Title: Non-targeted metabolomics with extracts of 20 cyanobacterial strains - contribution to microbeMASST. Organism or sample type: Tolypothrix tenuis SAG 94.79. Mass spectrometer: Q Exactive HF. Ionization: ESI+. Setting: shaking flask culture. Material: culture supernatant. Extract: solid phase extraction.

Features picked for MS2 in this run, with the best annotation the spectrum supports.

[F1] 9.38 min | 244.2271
(244.2271,1000) "C14H30NO2+ (precursor)"
(218.0484,82)
(218.0224,77)
(212.1641,53)
(198.2217,489) "C13H28N+ (loss of CH2O2)"
(134.9680,33)
(93.0714,47)
(85.1017,134) "C6H13+"
(76.0399,354) "C2H6NO2+"
(71.0861,321) "C5H11+"
(57.0706,396) "C4H9+"
Assignment: [M+H]+ of C14H29NO2; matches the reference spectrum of CCCCCCCCCCCCNCC(=O)O. The spectrum does not place double bonds or branches.

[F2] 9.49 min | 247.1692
(247.1693,1000) "C16H23O2+ (precursor)"
(229.1584,315) "C16H21O+ (loss of H2O)"
(211.1480,147) "C16H19+ (loss of 2 H2O)"
(201.1637,173) "C15H21+ (loss of CH2O2)"
(187.1483,199) "C14H19+ (loss of C2H4O2)"
(187.1120,123) "C13H15O+ (loss of C3H8O)"
(185.1327,104) "C14H17+ (loss of C2H6O2)"
(173.1327,97) "C13H17+ (loss of C3H6O2)"
(159.1164,141) "C12H15+ (loss of C4H8O2)"
(149.0957,226) "C10H13O+ (loss of C6H10O)"
(147.1170,170) "C11H15+"
(145.1014,380) "C11H13+"
(135.0804,242) "C9H11O+"
(133.1016,390) "C10H13+"
(131.0852,225) "C10H11+"
(119.0858,424) "C9H11+"
(117.0700,144) "C9H9+"
(109.0650,278) "C7H9O+"
(107.0860,287) "C8H11+"
(105.0704,369) "C8H9+"
(95.0859,156) "C7H11+"
(93.0703,166) "C7H9+"
(91.0546,281) "C7H7+"
(81.0703,414) "C6H9+"
(79.0547,165) "C6H7+"
(69.0704,153) "C5H9+"
(67.0548,162) "C5H7+"
(62.9823,140)
Assignment: Ion formula C16H23O2+; adduct and structure open. Confidence 1.00.

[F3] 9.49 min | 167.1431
(167.1429,970) "C11H19O+ (precursor)"
(149.1326,1000) "C11H17+ (loss of H2O)"
(149.0965,156)
(149.0451,84)
(138.0550,144)
(125.0964,106) "C8H13O+ (loss of C3H6)"
(123.1171,199) "C9H15+ (loss of C2H4O)"
(121.1017,428) "C9H13+ (loss of C2H6O)"
(111.0806,282) "C7H11O+ (loss of C4H8)"
(109.1014,300) "C8H13+ (loss of C3H6O)"
(107.0859,606) "C8H11+ (loss of C3H8O)"
(97.1017,161) "C7H13+ (loss of C4H6O)"
(97.0653,254) "C6H9O+ (loss of C5H10)"
(96.0448,102)
(95.0860,454) "C7H11+ (loss of C4H8O)"
(93.0704,706) "C7H9+ (loss of C4H10O)"
(85.0654,137) "C5H9O+ (loss of C6H10)"
(83.0861,793) "C6H11+ (loss of C5H8O)"
(83.0497,196) "C5H7O+ (loss of C6H12)"
(81.0705,578) "C6H9+ (loss of C5H10O)"
(79.0548,310) "C6H7+ (loss of C5H12O)"
(71.0498,215) "C4H7O+ (loss of C7H12)"
(71.0135,84)
(69.0705,895) "C5H9+ (loss of C6H10O)"
(67.0548,311) "C5H7+"
(57.0706,122) "C4H9+"
(57.0343,179) "C3H5O+"
(55.0549,388) "C4H7+"
Assignment: Ion formula C11H19O+; adduct and structure open. Confidence 1.00.

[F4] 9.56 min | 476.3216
(204.0867,311) "C8H14NO5+"
(186.0761,58) "C8H12NO4+"
(168.0655,92) "C8H10NO3+"
(144.0654,80)
(138.0550,286)
(126.0551,1000)
(98.0606,24)
(84.0449,385)
(60.0451,25)
Assignment: Formula only (level 4): ion C24H46NO8+; adduct uncertain.

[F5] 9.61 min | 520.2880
(520.2864,228) "C26H43NNaO8+ (precursor)"
(493.3591,26)
(244.0790,1000) "C8H15NNaO6+"
(242.0646,32)
(226.0683,178) "C8H13NNaO5+"
(224.0515,44)
(222.0025,27)
(221.9805,37)
(204.0866,77) "C8H14NO5+"
(168.0651,30)
(144.0647,29)
(138.0548,110) "C7H8NO2+"
(126.0550,293) "C6H8NO2+"
(84.0495,23)
(84.0451,127) "C4H6NO+"
(74.0969,62) "C4H12N+"
Assignment: Likely formula C26H43NO8 ([M+Na]+, ion C26H43NNaO8+). Likely class: Organooxygen compounds. Confidence 0.94.

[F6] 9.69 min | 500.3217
(336.0501,25)
(333.3281,21)
(315.7838,25)
(309.9044,27)
(220.2547,40)
(204.0867,322) "C8H14NO5+"
(186.0754,62)
(168.0654,119) "C8H10NO3+"
(144.0652,101) "C6H10NO3+"
(144.0536,23)
(138.0550,323) "C7H8NO2+"
(126.0551,1000) "C6H8NO2+"
(123.1168,27)
(109.1011,29)
(98.0603,25)
(95.0859,57) "C7H11+"
(84.0449,408) "C4H6NO+"
(81.0702,68) "C6H9+"
(74.0969,68) "C4H12N+"
(67.0548,76) "C5H7+"
(66.9838,21)
Assignment: Ion formula C26H46NO8+; adduct and structure open. Likely class: Organooxygen compounds. Confidence 0.94.

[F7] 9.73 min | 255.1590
(255.1593,30) "C14H23O4+ (precursor)"
(199.0968,24)
(195.1380,1000) "C12H19O2+ (loss of C2H4O2)"
(193.1588,35)
(191.1426,56) "C13H19O+ (loss of CH2O2 + H2O)"
(177.1279,29)
(175.1478,28)
(167.1430,128) "C11H19O+ (loss of C3H4O3)"
(153.0913,36)
(151.1482,178) "C11H19+"
(151.1119,23)
(149.1326,177) "C11H17+"
(139.0754,193) "C8H11O2+"
(137.0962,128) "C9H13O+"
(135.1170,43) "C10H15+"
(135.0809,76) "C9H11O+"
(125.0964,76) "C8H13O+"
(123.1173,29)
(123.0808,27)
(121.1018,24)
(111.0808,50) "C7H11O+"
(109.1015,281) "C8H13+"
(107.0856,54) "C8H11+"
(95.0860,80) "C7H11+"
(83.0861,40)
(69.0705,27)
(59.0499,27)
(57.0706,183) "C4H9+"
Assignment: Likely formula C14H22O4 ([M+H]+, ion C14H23O4+). Confidence 0.91.

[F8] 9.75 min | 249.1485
(249.1484,314) "C15H21O3+ (precursor)"
(231.1378,392) "C15H19O2+ (loss of H2O)"
(213.1277,331) "C15H17O+ (loss of 2 H2O)"
(203.1431,1000) "C14H19O+ (loss of CH2O2)"
(189.1274,344) "C13H17O+ (loss of C2H4O2)"
(185.1326,431) "C14H17+ (loss of CH2O2 + H2O)"
(175.1481,498) "C13H19+ (loss of C2H2O3)"
(175.1117,197) "C12H15O+ (loss of C3H6O2)"
(170.1088,230) "C13H14+•"
(161.1324,550) "C12H17+ (loss of C3H4O3)"
(161.0965,303) "C11H13O+ (loss of C4H8O2)"
(159.1172,220) "C12H15+ (loss of C3H6O3)"
(147.1167,324) "C11H15+"
(147.0804,206) "C10H11O+"
(145.1012,251) "C11H13+"
(137.0961,580) "C9H13O+"
(133.1013,423) "C10H13+"
(133.0647,304) "C9H9O+"
(125.0599,278) "C7H9O2+"
(123.0808,262) "C8H11O+"
(119.0857,392) "C9H11+"
(111.0443,223) "C6H7O2+"
(109.1015,445) "C8H13+"
(109.0654,234) "C7H9O+"
(107.0860,254) "C8H11+"
(95.0860,286) "C7H11+"
(93.0703,203) "C7H9+"
(81.0704,231) "C6H9+"
Assignment: Likely formula C15H20O3 ([M+H]+, ion C15H21O3+). Likely class: Prenol lipids. Confidence 0.95.

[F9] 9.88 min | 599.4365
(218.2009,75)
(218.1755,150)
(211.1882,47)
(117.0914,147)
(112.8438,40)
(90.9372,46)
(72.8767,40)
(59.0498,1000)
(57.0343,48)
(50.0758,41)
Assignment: No confident match or formula.

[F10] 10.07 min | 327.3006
(303.3512,75)
(303.3169,97)
(217.0756,119)
(217.0502,249)
(185.1498,53)
(131.0299,52)
(95.0857,73) "C7H11+"
(74.0970,1000) "C4H12N+"
(57.0706,95) "C4H9+"
Assignment: Ion formula C19H39N2O2+; adduct and structure open. Confidence 0.92.

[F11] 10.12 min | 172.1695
(172.1695,1000) "C10H22NO+ (precursor)"
(148.9772,96)
(130.9668,28)
(125.9609,27)
(116.1073,37) "C6H14NO+ (loss of C4H8)"
(107.9509,24)
(102.0917,156) "C5H12NO+ (loss of C5H10)"
(100.0759,9)
(95.0861,8)
(91.0580,26)
(90.0745,9)
(89.9405,24)
(89.0714,25)
(88.0762,287) "C4H10NO+ (loss of C6H12)"
(86.0605,11)
(85.1016,16) "C6H13+ (loss of C4H9NO)"
(84.0895,10)
(83.0859,11)
(81.0703,10)
(74.0606,73) "C3H8NO+ (loss of C7H14)"
(73.0477,34)
(72.0451,29) "C3H6NO+"
(71.0861,36) "C5H11+"
(71.0498,9)
(69.0704,20) "C5H9+"
(57.0705,105) "C4H9+"
(57.0340,8)
(55.0550,10)
Assignment: Likely formula C10H21NO ([M+H]+, ion C10H22NO+). Confidence 0.99.
Candidates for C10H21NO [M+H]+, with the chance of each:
Decanamide, CCCCCCCCCC(N)=O (0.42)
something else (0.58)

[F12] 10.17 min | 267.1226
(147.0652,73) "C6H11O4+"
(129.0547,89) "C6H9O3+"
(121.1021,46) "C9H13+"
(121.0649,1000) "C8H9O+"
(111.0440,162) "C6H7O2+"
(109.1013,44) "C8H13+"
(105.0702,101) "C8H9+"
(101.0238,52) "C4H5O3+"
(99.0445,58) "C5H7O2+"
(95.0859,89) "C7H11+"
(93.0703,487) "C7H9+"
(91.0547,53) "C7H7+"
(91.0392,131) "C3H7O3+"
(87.0446,43) "C4H7O2+"
(85.0289,243) "C4H5O2+"
(83.0861,62) "C6H11+"
(83.0497,249) "C5H7O+"
(81.0704,66) "C6H9+"
(81.0339,94) "C5H5O+"
(73.0286,62) "C3H5O2+"
(71.0496,88) "C4H7O+"
(69.0341,773) "C4H5O+"
(67.0550,65) "C5H7+"
(61.0291,270) "C2H5O2+"
(57.0706,45) "C4H9+"
(57.0341,317) "C3H5O+"
(55.0549,80) "C4H7+"
(55.0186,41) "C3H3O+"
Assignment: Ion formula C14H19O5+; adduct and structure open. Confidence 1.00.
Candidates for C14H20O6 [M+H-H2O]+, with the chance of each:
Cc1ccc(C2OC(CO)C(O)C(C(O)CO)O2)cc1 (0.06)
Cc1ccc(C2OCC(O)C(C(O)C(O)CO)O2)cc1 (0.06)
something else (0.88)

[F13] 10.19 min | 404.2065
(303.3155,29)
(147.0651,50) "C6H11O4+"
(129.0545,58) "C6H9O3+"
(121.0650,498) "C8H9O+"
(111.0443,45) "C6H7O2+"
(105.0703,1000) "C8H9+"
(93.0703,82) "C7H9+"
(85.0289,51) "C4H5O2+"
(83.0495,50) "C5H7O+"
(81.0338,25)
(74.0970,84)
(69.0342,148) "C4H5O+"
(57.0340,30)
Assignment: Likely formula C22H26O6 ([M+NH4]+, ion C22H30NO6+). Confidence 0.98.
Candidates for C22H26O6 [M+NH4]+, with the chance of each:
Cc1ccc(C2OC3COC(c4ccc(C)cc4)OC3C(C(O)CO)O2)cc1 (0.47)
Cc1ccc(C2OCC(C(O)C(O)C3COC(c4ccc(C)cc4)O3)O2)cc1 (0.09)
Cc1ccccc1C1OC2COC(c3ccccc3C)OC2C(C(O)CO)O1 (0.04)
Cc1ccc(C2OCC(C3OC(c4ccc(C)cc4)OC3C(O)CO)O2)cc1 (0.03)
something else (0.37)

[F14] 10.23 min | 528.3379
(465.0747,32)
(273.0648,33)
(249.7721,34)
(249.7386,31)
(222.1873,62)
(163.0604,108) "C6H11O5+"
(145.0493,451) "C6H9O4+"
(127.0393,227) "C6H7O3+"
(124.9863,32)
(109.0288,85) "C6H5O2+"
(99.0449,59) "C5H7O2+"
(97.0290,212) "C5H5O2+"
(91.0395,52) "C3H7O3+"
(87.0446,48) "C4H7O2+"
(85.0289,1000) "C4H5O2+"
(81.0337,41) "C5H5O+"
(74.0974,64)
(69.0341,83) "C4H5O+"
(61.0291,47) "C2H5O2+"
(57.0341,40)
Assignment: Ion formula C24H50NO11+; adduct and structure open. Likely class: Fatty Acyls. Confidence 1.00.

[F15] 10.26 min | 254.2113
(254.2113,69) "C15H28NO2+ (precursor)"
(237.1839,137)
(219.1746,156) "C15H23O+ (loss of H2O + NH3)"
(219.1520,191)
(201.1636,393) "C15H21+ (loss of 2 H2O + NH3)"
(145.1012,179)
(137.0962,82) "C9H13O+"
(135.1167,387) "C10H15+"
(133.1011,158) "C10H13+"
(131.0861,141) "C10H11+"
(123.1170,135) "C9H15+"
(121.1015,554) "C9H13+"
(119.0859,181) "C9H11+"
(111.0806,119) "C7H11O+"
(109.1015,505) "C8H13+"
(107.0861,225) "C8H11+"
(97.1018,67) "C7H13+"
(97.0653,116) "C6H9O+"
(95.0860,1000) "C7H11+"
(93.0703,280) "C7H9+"
(91.0546,104) "C7H7+"
(83.0861,190) "C6H11+"
(81.0704,690) "C6H9+"
(79.0548,177) "C6H7+"
(69.0705,234) "C5H9+"
(67.0549,491) "C5H7+"
(57.0706,86) "C4H9+"
(55.0552,86) "C4H7+"
Assignment: Ion formula C15H28NO2+; adduct and structure open. Confidence 1.00.

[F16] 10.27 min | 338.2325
(338.2318,130) "C19H32NO4+ (precursor)"
(320.2203,100)
(310.2375,216) "C18H32NO3+ (loss of CO)"
(292.2271,57) "C18H30NO2+ (loss of CH2O2)"
(282.1697,103) "C15H24NO4+ (loss of C4H8)"
(264.1591,71) "C15H22NO3+ (loss of C4H10O)"
(249.1850,144) "C16H25O2+ (loss of C3H7NO2)"
(236.1640,36)
(231.1722,37)
(221.1170,126) "C13H17O3+"
(220.2608,59)
(220.2363,64)
(207.1739,81) "C14H23O+"
(193.1223,1000) "C12H17O2+"
(179.1069,138) "C11H15O2+"
(175.1113,95) "C12H15O+"
(165.0905,57) "C10H13O2+"
(165.0551,139) "C9H9O3+"
(161.0953,52)
(151.1114,39)
(147.1168,100) "C11H15+"
(137.0594,51) "C8H9O2+"
(133.1013,196) "C10H13+"
(126.0548,61) "C6H8NO2+"
(119.0858,55) "C9H11+"
(83.0861,41) "C6H11+"
(62.0607,191) "C2H8NO+"
(57.0706,190) "C4H9+"
Assignment: Ion formula C19H32NO4+; adduct and structure open. Confidence 0.99.

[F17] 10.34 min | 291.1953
(291.1953,449) "C18H27O3+ (precursor)"
(273.1848,595) "C18H25O2+ (loss of H2O)"
(255.1749,284) "C18H23O+ (loss of 2 H2O)"
(235.0059,270)
(175.1115,388) "C12H15O+"
(171.1169,380) "C13H15+"
(159.1170,313) "C12H15+"
(157.1006,237) "C12H13+"
(149.0962,713) "C10H13O+"
(147.1165,467) "C11H15+"
(145.1014,352) "C11H13+"
(133.1010,513) "C10H13+"
(131.0856,526) "C10H11+"
(129.0699,257) "C10H9+"
(123.0807,591) "C8H11O+"
(121.1014,609) "C9H13+"
(119.0856,495) "C9H11+"
(117.0701,287) "C9H9+"
(107.0857,577) "C8H11+"
(105.0702,486) "C8H9+"
(95.0859,673) "C7H11+"
(93.0704,706) "C7H9+"
(91.0547,455) "C7H7+"
(81.0705,1000) "C6H9+"
(79.0548,647) "C6H7+"
(69.0705,344) "C5H9+"
(67.0548,457) "C5H7+"
(55.0549,281) "C4H7+"
Assignment: Level 3: related to FA 18:4;O, with -H2 (-2.0157 Da). 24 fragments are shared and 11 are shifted. Ion C18H27O3+, neutral C18H26O3. Suggests two fewer hydrogens (one more ring or double bond). The scaffold is a hypothesis.

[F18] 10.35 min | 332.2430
(332.2411,24) "C17H34NO5+ (precursor)"
(314.2325,266) "C17H32NO4+ (loss of H2O)"
(296.2233,25)
(278.2124,56) "C17H28NO2+ (loss of 3 H2O)"
(162.1281,22)
(150.0761,1000) "C5H12NO4+"
(132.0656,997) "C5H10NO3+"
(115.0398,32)
(114.0552,670) "C5H8NO2+"
(109.1017,47) "C8H13+"
(97.0288,88) "C5H5O2+"
(96.0447,237) "C5H6NO+"
(95.0862,60) "C7H11+"
(89.0238,21)
(88.0399,90) "C3H6NO2+"
(86.0604,33)
(85.1019,63) "C6H13+"
(83.0861,26)
(81.0706,26)
(72.0451,44) "C3H6NO+"
(71.0862,94) "C5H11+"
(70.0659,47) "C4H8N+"
(69.0341,30)
(67.0549,33)
(57.0706,125) "C4H9+"
Assignment: Likely formula C17H33NO5 ([M+H]+, ion C17H34NO5+). Confidence 0.91.

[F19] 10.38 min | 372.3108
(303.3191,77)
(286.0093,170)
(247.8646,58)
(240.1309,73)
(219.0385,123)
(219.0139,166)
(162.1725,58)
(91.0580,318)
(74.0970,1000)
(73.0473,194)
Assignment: Unassigned.

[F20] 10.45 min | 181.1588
(181.1587,942) "C12H21O+ (precursor)"
(163.1482,1000) "C12H19+ (loss of H2O)"
(137.1318,78) "C10H17+ (loss of C2H4O)"
(135.1168,200) "C10H15+ (loss of C2H6O)"
(125.0962,171) "C8H13O+ (loss of C4H8)"
(123.1171,149) "C9H15+ (loss of C3H6O)"
(123.0803,133) "C8H11O+ (loss of C4H10)"
(121.1013,492) "C9H13+ (loss of C3H8O)"
(111.0807,257) "C7H11O+ (loss of C5H10)"
(109.1017,289) "C8H13+ (loss of C4H8O)"
(107.0859,606) "C8H11+ (loss of C4H10O)"
(99.0803,73) "C6H11O+ (loss of C6H10)"
(97.1017,568) "C7H13+ (loss of C5H8O)"
(97.0653,222) "C6H9O+ (loss of C6H12)"
(95.0860,603) "C7H11+ (loss of C5H10O)"
(93.0704,411) "C7H9+ (loss of C5H12O)"
(91.0546,71) "C7H7+ (loss of C5H14O)"
(85.0653,218) "C5H9O+ (loss of C7H12)"
(83.0860,962) "C6H11+ (loss of C6H10O)"
(83.0496,101) "C5H7O+ (loss of C7H14)"
(81.0704,706) "C6H9+"
(79.0546,168) "C6H7+"
(71.0499,217) "C4H7O+"
(69.0705,654) "C5H9+"
(67.0548,255) "C5H7+"
(57.0705,120) "C4H9+"
(57.0340,125) "C3H5O+"
(55.0549,682) "C4H7+"
Assignment: Ion formula C12H21O+; adduct and structure open. Confidence 1.00.

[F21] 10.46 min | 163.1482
(163.1482,1000) "C12H19+ (precursor)"
(146.0239,32)
(145.1010,49)
(139.9823,717)
(135.1172,149) "C10H15+ (loss of C2H4)"
(135.0804,71)
(124.9770,88)
(123.0808,49)
(121.1014,629) "C9H13+ (loss of C3H6)"
(121.0650,118)
(119.0864,31)
(116.9665,345)
(107.0859,915) "C8H11+ (loss of C4H8)"
(107.0489,33)
(106.9667,87)
(105.0700,83) "C8H9+ (loss of C4H10)"
(98.9558,82)
(95.0860,367) "C7H11+ (loss of C5H8)"
(93.0704,494) "C7H9+ (loss of C5H10)"
(83.0858,115) "C6H11+ (loss of C6H8)"
(81.0704,438) "C6H9+ (loss of C6H10)"
(80.9456,263)
(79.0548,247) "C6H7+ (loss of C6H12)"
(69.0708,137) "C5H9+ (loss of C7H10)"
(67.0549,49) "C5H7+ (loss of C7H12)"
(57.0705,127) "C4H9+"
(55.9350,35)
(55.0550,66) "C4H7+"
Assignment: Ion formula C12H19+; adduct and structure open. Confidence 0.96.

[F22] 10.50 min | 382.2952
(303.3217,62)
(74.0970,1000) "C4H12N+"
(59.9658,38)
(57.0706,108) "C4H9+"
Assignment: Ion formula C22H40NO4+; adduct and structure open. Confidence 0.97.
